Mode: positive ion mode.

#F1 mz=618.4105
155.1067;1.6 C9H15O2+
229.1441;8.8 C12H21O4+
256.2990;20.9 C17H38N+
257.3040;2.3
280.1356;3.4 C18H18NO2+
305.2840;1.0 C21H37O+
334.1358;1.5
339.2904;8.0 C21H39O3+
340.3632;2.4
390.2755;6.5 C20H41NO4P+
477.3968;12.8 C30H53O4+
516.1705;0.9
560.3597;3.2
577.1995;2.0
577.2249;2.0
600.4019;14.8 C32H59NO7P+
618.4120;100.0 precursor
-> [M+H]+ of PE 27:2, C32H60NO8P (rule-based lipid annotation). Retention 2.9 min.

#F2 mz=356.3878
69.0717;2.0
71.0891;1.4
97.1001;1.2
111.1170;2.0 C8H15+
125.1336;1.5 C9H17+
268.2505;1.5
268.2792;2.0
282.3118;3.4
284.3365;1.9
300.3250;2.0 C19H42NO+
321.3164;1.5
321.3469;2.2
337.3071;1.4
338.3419;1.4
338.3766;29.3 C23H48N+
339.2879;2.1
339.3333;11.1
356.3883;100.0 precursor
-> Likely formula C23H49NO ([M+H]+, ion C23H50NO+). Estimated probability 0.93. Retention 3.2 min.
Candidates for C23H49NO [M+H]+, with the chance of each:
23-aminotricosan-1-ol, NCCCCCCCCCCCCCCCCCCCCCCCO (0.07)
1-aminotricosan-2-ol, CCCCCCCCCCCCCCCCCCCCCC(O)CN (0.03)
something else (0.90)

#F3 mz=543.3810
149.0728;7.1
261.1269;4.3
336.2871;27.5
413.3187;100.0
525.3740;46.4 C29H53N2O4S+
543.3845;40.6 precursor
-> Likely formula C29H54N2O5S ([M+H]+, ion C29H55N2O5S+). Likely class: Fatty Acyls. Estimated probability 0.95. Retention 3.3 min.
Candidates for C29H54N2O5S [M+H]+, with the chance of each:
CCCCCCCCC=CCCCCCCCC(=O)SCCNC(=O)CCNC(=O)C(O)C(C)(C)CO (in silico) (0.17)
something else (0.83)

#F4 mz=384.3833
69.0729;4.9
81.0720;7.7
88.1155;5.6
95.0872;7.9
123.1155;6.0
125.1283;6.0
137.1293;8.8
151.1415;7.9
179.1785;5.8 C13H23+
193.1977;4.5
207.2147;7.7
229.1517;13.0
230.1581;6.5
301.1363;9.3
302.1393;20.6
302.1552;6.5
326.3515;5.8
349.3423;12.1
352.3576;6.1 C23H46NO+
356.3763;4.1
366.3127;6.2
366.3329;8.2
366.3675;36.0
366.3865;9.3
367.3553;100.0 C24H47O2+
367.3763;13.4
384.3789;50.5
-> Composition C24H50NO2+; not identified further. Estimated probability 0.95. Retention 3.5 min.

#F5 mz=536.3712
281.0442;2.3
364.3507;4.1
395.3525;34.6 C25H47O3+
475.3219;2.1 C25H48O6P+
518.3609;15.2 C27H53NO6P+
536.3737;100.0 precursor
-> [M+H]+ of LPE 22:1, C27H54NO7P (rule-based lipid annotation). Retention 3.5 min.

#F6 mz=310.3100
55.0573;2.0
57.0738;1.8
69.0722;3.3
71.0883;1.4
81.0713;1.5
83.0869;2.9
95.0868;1.5 C7H11+
97.0654;1.3 C6H9O+
97.1031;2.6
100.0762;1.2 C5H10NO+
107.0867;1.0 C8H11+
109.1009;1.3 C8H13+
111.0819;1.2
111.1166;1.3 C8H15+
114.0917;1.4 C6H12NO+
121.1016;2.5 C9H13+
123.1160;1.3 C9H15+
125.0968;1.3 C8H13O+
128.1080;1.6 C7H14NO+
135.1182;3.5
139.1113;1.0 C9H15O+
142.1234;1.1 C8H16NO+
149.1325;3.0 C11H17+
156.1399;1.1
163.1487;1.9 C12H19+
177.1641;1.4
198.1864;1.1 C12H24NO+
205.1968;1.0
212.2012;1.1 C13H26NO+
219.2114;1.1
240.2326;1.2 C15H30NO+
254.2489;1.1 C16H32NO+
268.3033;1.0
275.2737;13.9 C20H35+
293.2841;18.2 C20H37O+
310.3109;100.0 precursor
-> Composition C20H40NO+; not identified further. Estimated probability 1.00. Retention 3.6 min.

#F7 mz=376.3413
267.2679;20.0 C18H35O+
285.2792;4.4 C18H37O2+
341.3052;100.0 C21H41O3+
359.3155;77.1 C21H43O4+
376.3411;22.8 precursor
-> Likely formula C21H42O4 ([M+NH4]+, ion C21H46NO4+). Likely class: Glycerolipids. Estimated probability 1.00. Retention 3.7 min.

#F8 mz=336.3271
67.0564;2.2
69.0716;2.8
81.0713;3.1
83.0875;2.2
95.0867;3.2 C7H11+
109.1017;3.5 C8H13+
121.1023;2.1 C9H13+
123.1169;3.4 C9H15+
135.1171;2.8 C10H15+
161.1308;2.2
198.1827;1.9
301.2896;10.3 C22H37+
319.2986;47.0 C22H39O+
336.3268;100.0 precursor
-> Composition C22H42NO+; not identified further. Estimated probability 0.99. Retention 3.8 min.

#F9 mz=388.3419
71.0872;4.9
101.0610;14.5 C5H9O2+
111.0448;26.0 C6H7O2+
129.0550;80.9 C6H9O3+
147.0652;26.8 C6H11O4+
241.1800;25.7
259.1902;34.5 C14H27O4+
371.3157;100.0 C22H43O4+
388.3420;20.3 precursor
-> Composition C22H46NO4+; not identified further. Likely class: Fatty Acyls. Estimated probability 1.00. Retention 4.2 min.

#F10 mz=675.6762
303.3044;8.7 C22H39+
321.3148;18.2 C22H41O+
338.3409;100.0 C22H44NO+
675.6736;23.6 precursor
-> Composition C44H87N2O2+; not identified further. Likely class: Fatty Acyls. Estimated probability 0.98. Retention 4.5 min.

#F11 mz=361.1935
155.0254;2.9
163.0791;1.4
240.9841;2.0
249.0663;30.9 C13H14O3P+
301.1353;2.5
301.1540;1.8
305.1312;27.9 C17H22O3P+
344.3189;3.5
361.1914;100.0 precursor
-> Likely formula C21H29O3P ([M+H]+, ion C21H30O3P+). Likely class: Benzene and substituted derivatives. Estimated probability 0.95. Retention 4.6 min.

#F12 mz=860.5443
203.1805;4.3 C15H23+
361.2731;99.0 C23H37O3+
385.2749;100.0 C25H37O3+
473.3207;7.9 C29H46O3P+
671.5083;4.2
675.6052;5.8 C47H79O2+
675.6364;5.9
807.5012;5.0 C48H72O8P+
825.5042;28.5 C48H74O9P+
843.5221;52.0 C48H76O10P+
860.5472;65.9 precursor
-> Tentative composition C48H79NO10P+. Retention 4.7 min.

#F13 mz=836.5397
337.2737;100.0 C21H37O3+
361.2730;47.9 C23H37O3+
385.2725;78.8
783.4698;4.3
801.5060;24.0 C46H74O9P+
819.5175;62.6 C46H76O10P+
836.5427;99.3 precursor
-> Likely formula C46H75O10P ([M+NH4]+, ion C46H79NO10P+). Likely class: Glycerophospholipids. Estimated probability 0.99. Retention 4.7 min.

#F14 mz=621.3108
215.1433;1.6 C15H19O+
223.0513;4.5
271.2048;3.2 C19H27O+
279.1137;4.4
335.1744;5.3 C12H33O6P2+
397.0604;1.4 C17H19O7P2+
433.1565;1.7 C19H31O7P2+
453.1218;7.8 C21H27O7P2+
509.1832;25.7 C25H35O7P2+
565.2424;20.5
621.3080;100.0 precursor
-> Likely formula C33H50O7P2 ([M+H]+, ion C33H51O7P2+). Likely class: Benzene and substituted derivatives. Estimated probability 0.93. Retention 4.7 min.
Candidates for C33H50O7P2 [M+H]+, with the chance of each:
CC(C)(C)c1ccc(OP2OCC3(CO2)COP(=O)(Oc2ccc(C(C)(C)C)cc2C(C)(C)C)OC3)c(C(C)(C)C)c1 (0.30)
CC(C)(C)c1ccc(OP2(=O)OCC3(CO2)COP(=O)(c2ccc(C(C)(C)C)cc2C(C)(C)C)OC3)c(C(C)(C)C)c1 (in silico) (0.04)
something else (0.66)

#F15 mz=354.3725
58.0677;1.4
268.3159;1.0
270.2792;1.8 C17H36NO+
284.2953;14.8 C18H38NO+
296.3330;15.4 C20H42N+
354.3718;100.0 precursor
-> Composition C23H48NO+; not identified further. Estimated probability 0.94. Retention 4.8 min.

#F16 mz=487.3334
263.0815;9.5
319.1445;21.7 C18H24O3P+
375.2085;64.7 C22H32O3P+
431.2705;47.8 C26H40O3P+
487.3327;100.0 precursor
-> Likely formula C30H47O3P ([M+H]+, ion C30H48O3P+). Likely class: Benzene and substituted derivatives. Estimated probability 0.98. Retention 4.9 min.
Candidates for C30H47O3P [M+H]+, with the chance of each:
CCP(=O)(Oc1ccc(C(C)(C)C)cc1C(C)(C)C)Oc1ccc(C(C)(C)C)cc1C(C)(C)C (in silico) (0.08)
bis(2,4-ditert-butyl-6-methylphenyl) hydrogen phosphite, Cc1cc(C(C)(C)C)cc(C(C)(C)C)c1OP(O)Oc1c(C)cc(C(C)(C)C)cc1C(C)(C)C (0.06)
bis(2,4-ditert-butylphenyl) ethyl phosphite, CCOP(Oc1ccc(C(C)(C)C)cc1C(C)(C)C)Oc1ccc(C(C)(C)C)cc1C(C)(C)C (0.04)
bis(2,6-ditert-butyl-4-methylphenyl) hydrogen phosphite, Cc1cc(C(C)(C)C)c(OP(O)Oc2c(C(C)(C)C)cc(C)cc2C(C)(C)C)c(C(C)(C)C)c1 (0.04)
something else (0.78)

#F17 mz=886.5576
385.2744;100.0
387.2901;90.5 C25H39O3+
697.5145;5.1
833.4957;4.4
851.4926;9.6
851.5566;7.3
869.5262;56.3
886.5562;77.0 precursor
-> Composition C50H81NO10P+; not identified further. Likely class: Glycerophospholipids. Estimated probability 0.99. Retention 5.0 min.

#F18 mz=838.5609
339.2887;100.0 C21H39O3+
385.2720;66.2
803.5198;9.3 C46H76O9P+
821.5317;42.2 C46H78O10P+
838.5604;50.9 precursor
-> Tentative composition C46H81NO10P+. Retention 5.1 min.

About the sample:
Source: Mus musculus
Study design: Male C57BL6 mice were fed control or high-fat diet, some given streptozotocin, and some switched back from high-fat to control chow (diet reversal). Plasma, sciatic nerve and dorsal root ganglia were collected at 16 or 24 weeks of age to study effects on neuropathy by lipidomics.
Material: dorsal root ganglia
Treatment: high-fat diet plus streptozotocin
Time: 16 weeks of age
Strain: C57BL/6
Project: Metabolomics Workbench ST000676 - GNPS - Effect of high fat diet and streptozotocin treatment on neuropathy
